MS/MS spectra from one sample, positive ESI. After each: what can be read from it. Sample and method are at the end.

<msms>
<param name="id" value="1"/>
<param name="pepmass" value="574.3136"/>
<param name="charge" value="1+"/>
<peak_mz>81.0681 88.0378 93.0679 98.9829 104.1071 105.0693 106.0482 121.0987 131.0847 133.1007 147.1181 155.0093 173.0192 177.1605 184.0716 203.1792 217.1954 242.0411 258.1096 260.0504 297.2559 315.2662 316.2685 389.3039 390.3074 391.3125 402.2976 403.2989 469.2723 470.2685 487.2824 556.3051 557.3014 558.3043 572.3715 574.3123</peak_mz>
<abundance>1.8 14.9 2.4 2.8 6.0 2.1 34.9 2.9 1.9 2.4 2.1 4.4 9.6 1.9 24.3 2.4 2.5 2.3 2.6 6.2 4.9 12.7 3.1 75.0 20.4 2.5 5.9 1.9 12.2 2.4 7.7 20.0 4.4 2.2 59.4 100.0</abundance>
<assignment>"" "C3H6NO2+" "" "" "C5H14NO+" "" "C3H8NO3+" "" "" "" "" "C3H8O5P+" "C3H10O6P+" "" "C5H15NO4P+" "" "" "" "" "C6H15NO8P+" "C22H33+" "C22H35O+" "" "C25H41O3+ loss of C3H8NO6P" "" "" "C25H40NO3+ loss of C3H9O6P" "" "" "" "" "" "" "" "" "C28H49NO9P+ precursor"</assignment>
</msms>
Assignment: [M+H]+ of LPS 22:4, C28H48NO9P. (p = 0.94). Elutes at 8.8 min.

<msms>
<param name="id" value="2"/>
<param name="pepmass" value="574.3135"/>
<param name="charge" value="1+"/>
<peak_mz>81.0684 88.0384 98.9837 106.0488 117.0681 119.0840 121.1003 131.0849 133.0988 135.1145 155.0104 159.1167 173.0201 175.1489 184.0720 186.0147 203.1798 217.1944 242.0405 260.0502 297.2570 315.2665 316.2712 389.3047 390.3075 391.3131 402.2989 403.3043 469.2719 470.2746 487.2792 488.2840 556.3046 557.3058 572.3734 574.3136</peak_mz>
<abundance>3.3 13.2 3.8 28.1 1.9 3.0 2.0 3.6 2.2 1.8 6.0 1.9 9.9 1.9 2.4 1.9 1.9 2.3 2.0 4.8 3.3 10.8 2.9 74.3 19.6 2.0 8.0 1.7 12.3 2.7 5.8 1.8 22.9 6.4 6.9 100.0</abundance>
<assignment>"C6H9+" "C3H6NO2+" "H4O4P+" "C3H8NO3+" "" "C9H11+" "" "C10H11+" "" "" "" "" "C3H10O6P+" "" "" "" "" "" "" "C6H15NO8P+" "C22H33+" "C22H35O+" "" "C25H41O3+ loss of C3H8NO6P" "" "" "C25H40NO3+ loss of C3H9O6P" "" "" "" "C25H44O7P+ loss of C3H5NO2" "" "C28H47NO8P+ loss of H2O" "" "" "C28H49NO9P+ precursor"</assignment>
</msms>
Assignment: [M+H]+ of LPS 22:4, C28H48NO9P. (p = 0.95). Elutes at 8.8 min.

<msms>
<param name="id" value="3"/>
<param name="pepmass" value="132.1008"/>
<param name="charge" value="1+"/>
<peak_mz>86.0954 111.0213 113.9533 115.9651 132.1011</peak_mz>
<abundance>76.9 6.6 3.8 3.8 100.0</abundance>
<assignment>"C5H12N+ loss of CH2O2" "" "" "" "C6H14NO2+ precursor"</assignment>
</msms>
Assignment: C6H14NO2+; most likely C6H13NO2 as [M+H]+. No structure assigned. Class: Carboxylic acids and derivatives. (p = 0.99). Elutes at 8.8 min.
Candidates for C6H13NO2 [M+H]+, with the chance of each: Leucine, CC(C)CC(N)C(=O)O, p=0.31 | Isoleucine, CCC(C)C(N)C(=O)O, p=0.06 | none of these, p=0.63

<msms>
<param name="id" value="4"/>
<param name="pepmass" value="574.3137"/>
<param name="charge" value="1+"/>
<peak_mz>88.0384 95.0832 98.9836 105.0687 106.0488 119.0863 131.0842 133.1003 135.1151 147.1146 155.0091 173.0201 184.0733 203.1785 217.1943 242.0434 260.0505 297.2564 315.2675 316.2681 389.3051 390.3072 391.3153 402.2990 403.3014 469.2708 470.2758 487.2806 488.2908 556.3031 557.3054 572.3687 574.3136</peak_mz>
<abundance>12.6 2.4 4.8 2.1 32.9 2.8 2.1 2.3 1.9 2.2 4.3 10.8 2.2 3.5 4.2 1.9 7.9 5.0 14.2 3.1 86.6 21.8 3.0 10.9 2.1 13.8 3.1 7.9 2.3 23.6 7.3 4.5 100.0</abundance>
<assignment>"C3H6NO2+" "" "H4O4P+" "" "C3H8NO3+" "" "" "" "" "" "C3H8O5P+" "C3H10O6P+" "" "C15H23+" "C16H25+" "" "C6H15NO8P+" "C22H33+" "C22H35O+" "" "C25H41O3+ loss of C3H8NO6P" "" "" "C25H40NO3+ loss of C3H9O6P" "" "C25H42O6P+ loss of C3H7NO3" "" "C25H44O7P+ loss of C3H5NO2" "" "C28H47NO8P+ loss of H2O" "" "" "C28H49NO9P+ precursor"</assignment>
</msms>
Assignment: [M+H]+ of LPS 22:4, C28H48NO9P. (p = 0.94). Elutes at 8.9 min.

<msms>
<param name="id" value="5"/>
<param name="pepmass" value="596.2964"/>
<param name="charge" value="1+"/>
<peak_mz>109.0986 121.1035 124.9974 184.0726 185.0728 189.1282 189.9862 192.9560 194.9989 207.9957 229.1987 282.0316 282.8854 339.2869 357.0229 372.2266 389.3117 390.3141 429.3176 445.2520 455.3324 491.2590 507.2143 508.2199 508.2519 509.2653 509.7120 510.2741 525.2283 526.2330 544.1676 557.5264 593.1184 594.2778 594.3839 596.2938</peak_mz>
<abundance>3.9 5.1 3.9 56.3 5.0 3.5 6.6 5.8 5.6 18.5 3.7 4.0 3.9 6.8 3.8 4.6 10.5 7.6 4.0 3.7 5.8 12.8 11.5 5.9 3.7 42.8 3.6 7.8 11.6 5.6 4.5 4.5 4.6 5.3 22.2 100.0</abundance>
<assignment>"" "" "" "" "" "" "C3H6NNaO5P+" "" "" "C3H8NNaO6P+" "" "" "" "" "" "" "" "" "" "" "" "" "" "" "" "" "" "" "" "" "" "" "" "" "" "C28H48NNaO9P+ precursor"</assignment>
</msms>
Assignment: Composition C28H48NNaO9P+; not identified further. Class: Glycerophospholipids. This ion alone may not settle the call. (p = 0.97). Elutes at 8.9 min.

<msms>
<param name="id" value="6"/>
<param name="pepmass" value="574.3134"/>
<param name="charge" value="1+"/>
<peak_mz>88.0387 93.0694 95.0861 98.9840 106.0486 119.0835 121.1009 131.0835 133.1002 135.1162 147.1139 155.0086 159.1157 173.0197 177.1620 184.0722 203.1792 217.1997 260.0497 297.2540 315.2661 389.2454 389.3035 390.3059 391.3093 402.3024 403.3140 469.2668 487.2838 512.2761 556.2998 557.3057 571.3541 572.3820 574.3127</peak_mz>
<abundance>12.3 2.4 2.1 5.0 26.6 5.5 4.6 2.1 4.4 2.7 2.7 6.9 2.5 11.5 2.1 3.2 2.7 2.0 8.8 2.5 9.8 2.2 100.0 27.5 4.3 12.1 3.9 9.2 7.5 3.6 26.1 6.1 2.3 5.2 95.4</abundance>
<assignment>"C3H6NO2+" "" "" "H4O4P+" "C3H8NO3+" "C9H11+" "C9H13+" "" "C10H13+" "" "" "C3H8O5P+" "" "C3H10O6P+" "" "" "" "" "" "" "C22H35O+" "" "C25H41O3+ loss of C3H8NO6P" "" "" "" "" "C25H42O6P+ loss of C3H7NO3" "" "" "C28H47NO8P+ loss of H2O" "" "" "" "C28H49NO9P+ precursor"</assignment>
</msms>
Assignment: [M+H]+ of LPS 22:4, C28H48NO9P. (p = 0.93). Elutes at 8.9 min.

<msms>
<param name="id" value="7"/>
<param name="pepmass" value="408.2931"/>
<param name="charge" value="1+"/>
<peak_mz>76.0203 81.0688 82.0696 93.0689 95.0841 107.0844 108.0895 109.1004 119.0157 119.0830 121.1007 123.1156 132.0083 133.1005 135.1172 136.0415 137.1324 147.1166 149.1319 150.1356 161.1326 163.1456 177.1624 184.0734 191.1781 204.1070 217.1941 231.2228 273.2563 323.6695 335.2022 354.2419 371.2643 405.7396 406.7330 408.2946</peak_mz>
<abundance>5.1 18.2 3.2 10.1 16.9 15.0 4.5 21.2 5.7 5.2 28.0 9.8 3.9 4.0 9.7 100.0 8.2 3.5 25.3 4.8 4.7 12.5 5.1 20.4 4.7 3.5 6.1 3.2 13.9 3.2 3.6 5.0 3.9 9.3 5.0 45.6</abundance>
<assignment>"C2H6NS+" "C6H9+" "" "C7H9+" "C7H11+" "C8H11+" "" "C8H13+" "C4H7O2S+" "" "C9H13+" "C9H15+" "" "" "C10H15+" "C4H10NO2S+" "C10H17+" "" "C11H17+" "" "C12H17+" "C12H19+" "C13H21+" "" "C14H23+" "" "C16H25+ loss of C8H17NO2S" "" "C20H33+ loss of C4H9NO2S" "" "" "C20H36NO2S+ loss of C4H6" "" "" "" "C24H42NO2S+ precursor"</assignment>
</msms>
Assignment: C24H42NO2S+; most likely C24H41NO2S as [M+H]+. No structure assigned. Class: Prenol lipids. (p = 0.93). Elutes at 8.9 min.
Candidates for C24H41NO2S [M+H]+, with the chance of each: COC(=O)C(N)CSCC=C(C)CCC=C(C)CCC=C(C)CCC=C(C)C, p=0.33 | COC(=O)C(CS)NCC=C(C)CCC=C(C)CCC=C(C)CCC=C(C)C, p=0.05 | COC(=O)C(N)CSC(C=C(C)CCC=C(C)C)CC=C(C)CCC=C(C)C, p=0.03 | none of these, p=0.59

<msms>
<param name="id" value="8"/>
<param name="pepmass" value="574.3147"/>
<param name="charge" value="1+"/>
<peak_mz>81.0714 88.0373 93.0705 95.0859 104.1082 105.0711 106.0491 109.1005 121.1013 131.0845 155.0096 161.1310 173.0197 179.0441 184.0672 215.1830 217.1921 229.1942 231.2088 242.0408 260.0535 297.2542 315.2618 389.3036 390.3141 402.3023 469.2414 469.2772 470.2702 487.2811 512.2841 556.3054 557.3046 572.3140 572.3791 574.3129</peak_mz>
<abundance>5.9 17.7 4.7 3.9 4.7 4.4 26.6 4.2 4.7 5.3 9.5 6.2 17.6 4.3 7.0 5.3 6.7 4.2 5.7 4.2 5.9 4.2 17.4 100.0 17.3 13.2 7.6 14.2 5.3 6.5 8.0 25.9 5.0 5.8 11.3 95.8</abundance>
<assignment>"" "C3H6NO2+" "C7H9+" "" "" "" "C3H8NO3+" "C8H13+" "C9H13+" "C10H11+" "C3H8O5P+" "C12H17+" "C3H10O6P+" "C6H12O4P+" "" "" "C16H25+" "C17H25+" "C17H27+" "" "" "C22H33+" "" "C25H41O3+ loss of C3H8NO6P" "" "" "" "" "" "" "" "" "" "" "" "C28H49NO9P+ precursor"</assignment>
</msms>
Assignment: [M+H]+ of LPS 22:4, C28H48NO9P. (p = 0.92). Elutes at 8.9 min.

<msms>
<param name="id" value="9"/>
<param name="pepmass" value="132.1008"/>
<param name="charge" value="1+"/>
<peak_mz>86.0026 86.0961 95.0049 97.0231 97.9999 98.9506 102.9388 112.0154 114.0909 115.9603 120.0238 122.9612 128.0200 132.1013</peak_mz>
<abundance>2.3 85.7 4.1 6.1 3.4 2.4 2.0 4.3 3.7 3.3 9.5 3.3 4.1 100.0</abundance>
<assignment>"" "C5H12N+ loss of CH2O2" "" "" "" "" "" "" "C6H12NO+ loss of H2O" "" "" "" "" "C6H14NO2+ precursor"</assignment>
</msms>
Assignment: C6H14NO2+; most likely C6H13NO2 as [M+H]+. No structure assigned. Class: Carboxylic acids and derivatives. (p = 0.92). Elutes at 8.9 min.
Candidates for C6H13NO2 [M+H]+, with the chance of each: Leucine, CC(C)CC(N)C(=O)O, p=0.11 | Isoleucine, CCC(C)C(N)C(=O)O, p=0.06 | none of these, p=0.83

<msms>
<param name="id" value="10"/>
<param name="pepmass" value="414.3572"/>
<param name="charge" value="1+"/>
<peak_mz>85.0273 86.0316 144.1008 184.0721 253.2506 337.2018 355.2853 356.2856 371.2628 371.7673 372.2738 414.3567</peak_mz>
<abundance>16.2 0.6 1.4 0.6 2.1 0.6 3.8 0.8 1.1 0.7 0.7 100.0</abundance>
<assignment>"C4H5O2+" "" "C7H14NO2+" "" "C17H33O+ loss of C7H15NO3" "" "" "" "" "" "" "C24H48NO4+ precursor"</assignment>
</msms>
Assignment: acylcarnitine; CAR 17:0; C24H47NO4; [M+H]+. Branching and the place of the chain on the backbone are not determined. Elutes at 9.1 min.

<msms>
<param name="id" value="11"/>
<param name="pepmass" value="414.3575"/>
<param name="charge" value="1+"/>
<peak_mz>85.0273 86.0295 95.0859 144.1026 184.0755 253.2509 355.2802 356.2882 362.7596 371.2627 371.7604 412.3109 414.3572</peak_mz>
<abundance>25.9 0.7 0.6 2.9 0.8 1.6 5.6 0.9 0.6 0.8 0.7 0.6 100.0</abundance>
<assignment>"C4H5O2+" "" "" "" "" "C17H33O+ loss of C7H15NO3" "C21H39O4+ loss of C3H9N" "" "" "" "" "" "C24H48NO4+ precursor"</assignment>
</msms>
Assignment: [M+H]+ of CAR 17:0, C24H47NO4 (rule-based lipid annotation). Elutes at 9.1 min.

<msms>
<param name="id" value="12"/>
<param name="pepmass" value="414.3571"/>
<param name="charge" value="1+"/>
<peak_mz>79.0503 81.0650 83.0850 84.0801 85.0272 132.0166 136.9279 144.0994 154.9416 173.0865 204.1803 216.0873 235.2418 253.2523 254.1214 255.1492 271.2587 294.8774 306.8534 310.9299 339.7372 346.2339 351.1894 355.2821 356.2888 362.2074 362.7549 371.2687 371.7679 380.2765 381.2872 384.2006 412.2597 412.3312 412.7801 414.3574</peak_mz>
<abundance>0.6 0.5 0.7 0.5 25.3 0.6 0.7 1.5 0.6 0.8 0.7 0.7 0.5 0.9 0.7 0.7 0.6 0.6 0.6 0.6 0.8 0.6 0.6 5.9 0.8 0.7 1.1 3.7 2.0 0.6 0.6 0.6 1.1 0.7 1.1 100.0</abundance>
<assignment>"" "" "" "" "C4H5O2+" "" "" "C7H14NO2+" "" "" "" "" "" "" "" "" "" "" "" "" "" "" "" "C21H39O4+ loss of C3H9N" "" "" "" "" "" "" "" "" "" "" "" "C24H48NO4+ precursor"</assignment>
</msms>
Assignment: acylcarnitine; CAR 17:0; C24H47NO4; [M+H]+. Elutes at 9.2 min.

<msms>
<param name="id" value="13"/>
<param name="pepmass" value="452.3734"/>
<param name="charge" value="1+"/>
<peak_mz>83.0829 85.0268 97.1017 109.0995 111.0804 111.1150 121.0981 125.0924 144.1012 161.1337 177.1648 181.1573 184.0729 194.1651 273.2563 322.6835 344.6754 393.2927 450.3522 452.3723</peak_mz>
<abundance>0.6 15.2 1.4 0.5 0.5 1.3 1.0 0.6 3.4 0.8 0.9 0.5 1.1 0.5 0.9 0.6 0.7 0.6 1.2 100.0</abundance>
<assignment>"" "C4H5O2+" "C7H13+" "" "" "C8H15+" "" "" "C7H14NO2+" "" "" "" "" "" "C20H33+ loss of C7H17NO4" "" "" "" "" "C27H50NO4+ precursor"</assignment>
</msms>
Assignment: CAR 20:2, C27H49NO4, [M+H]+; acylcarnitine by its class-specific fragments. Elutes at 9.2 min.

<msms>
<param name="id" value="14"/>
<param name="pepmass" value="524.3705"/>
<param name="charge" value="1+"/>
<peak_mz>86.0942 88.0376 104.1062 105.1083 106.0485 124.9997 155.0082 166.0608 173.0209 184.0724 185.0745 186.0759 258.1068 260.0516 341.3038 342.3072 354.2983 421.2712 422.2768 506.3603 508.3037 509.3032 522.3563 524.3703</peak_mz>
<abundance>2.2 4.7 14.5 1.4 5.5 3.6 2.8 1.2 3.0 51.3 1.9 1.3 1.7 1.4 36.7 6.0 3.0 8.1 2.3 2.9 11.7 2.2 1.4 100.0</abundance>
<assignment>"" "C3H6NO2+" "C5H14NO+" "" "C3H8NO3+" "C2H6O4P+" "C3H8O5P+" "" "" "C5H15NO4P+" "" "" "" "" "C21H41O3+ loss of C5H14NO4P" "" "C21H40NO3+ loss of C5H15O4P" "" "" "C26H53NO6P+ loss of H2O" "" "" "" "C26H55NO7P+ precursor"</assignment>
</msms>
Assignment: LPC 18:0, C26H54NO7P, [M+H]+; lysophosphatidylcholine by its class-specific fragments. Elutes at 9.3 min.

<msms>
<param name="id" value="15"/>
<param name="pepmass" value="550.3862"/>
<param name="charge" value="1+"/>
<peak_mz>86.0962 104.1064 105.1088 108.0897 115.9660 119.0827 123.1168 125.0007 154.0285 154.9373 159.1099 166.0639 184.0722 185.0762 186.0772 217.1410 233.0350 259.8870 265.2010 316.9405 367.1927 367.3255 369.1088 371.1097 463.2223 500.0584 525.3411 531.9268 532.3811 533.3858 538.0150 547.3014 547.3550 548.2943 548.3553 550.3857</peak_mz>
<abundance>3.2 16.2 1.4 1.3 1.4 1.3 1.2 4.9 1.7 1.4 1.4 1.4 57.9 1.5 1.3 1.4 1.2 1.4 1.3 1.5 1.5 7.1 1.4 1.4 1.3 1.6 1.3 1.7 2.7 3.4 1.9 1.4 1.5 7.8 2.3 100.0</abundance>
<assignment>"C5H12N+" "C5H14NO+" "" "" "" "" "" "" "" "" "" "" "C5H15NO4P+" "" "" "" "" "" "" "" "" "" "" "" "" "" "" "" "" "" "" "" "" "" "" "C28H57NO7P+ precursor"</assignment>
</msms>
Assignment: Fragments are those of a lysophosphatidylcholine. Mass fits LPC 20:1, C28H56NO7P, as [M+H]+. Double-bond position and branching are not determined. Elutes at 9.4 min.

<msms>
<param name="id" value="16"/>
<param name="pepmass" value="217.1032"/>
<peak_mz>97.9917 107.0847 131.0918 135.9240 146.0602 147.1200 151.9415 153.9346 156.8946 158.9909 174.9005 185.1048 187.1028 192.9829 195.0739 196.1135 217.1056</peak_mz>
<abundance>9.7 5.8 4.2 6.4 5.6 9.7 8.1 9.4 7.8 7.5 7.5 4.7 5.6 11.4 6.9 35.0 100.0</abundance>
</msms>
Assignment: No confident match or formula. Elutes at 9.4 min.

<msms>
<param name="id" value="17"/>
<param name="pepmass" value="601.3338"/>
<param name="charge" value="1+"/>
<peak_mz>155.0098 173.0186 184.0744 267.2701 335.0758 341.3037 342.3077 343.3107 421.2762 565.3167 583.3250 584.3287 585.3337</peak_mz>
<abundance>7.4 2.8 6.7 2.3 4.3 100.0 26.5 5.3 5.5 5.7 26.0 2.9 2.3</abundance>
<assignment>"C3H8O5P+" "" "" "" "" "C21H41O3+" "" "" "C21H41O8+ loss of C6H13O4P" "" "C27H52O11P+ loss of H2O" "" ""</assignment>
</msms>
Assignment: [M+H]+ of LPI 18:0, C27H53O12P. (p = 0.92). Elutes at 9.5 min.

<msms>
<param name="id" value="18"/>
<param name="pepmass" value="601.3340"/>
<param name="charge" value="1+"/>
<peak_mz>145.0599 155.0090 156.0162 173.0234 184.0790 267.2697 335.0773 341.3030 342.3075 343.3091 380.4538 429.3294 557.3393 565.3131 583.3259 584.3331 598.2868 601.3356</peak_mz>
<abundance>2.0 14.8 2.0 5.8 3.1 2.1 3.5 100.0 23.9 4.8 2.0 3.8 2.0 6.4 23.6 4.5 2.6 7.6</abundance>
<assignment>"" "C3H8O5P+" "" "" "" "" "" "C21H41O3+" "" "" "" "" "" "C27H50O10P+ loss of 2 H2O" "" "" "" "C27H54O12P+ precursor"</assignment>
</msms>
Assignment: [M+H]+ of LPI 18:0, C27H53O12P. (p = 0.92). Elutes at 9.5 min.

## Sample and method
Organism or sample type: Mus musculus
Instrument: maXis
Study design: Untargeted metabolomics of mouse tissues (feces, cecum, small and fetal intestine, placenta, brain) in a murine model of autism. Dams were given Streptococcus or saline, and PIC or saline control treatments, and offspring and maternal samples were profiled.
Project: CalTech murine model autism study
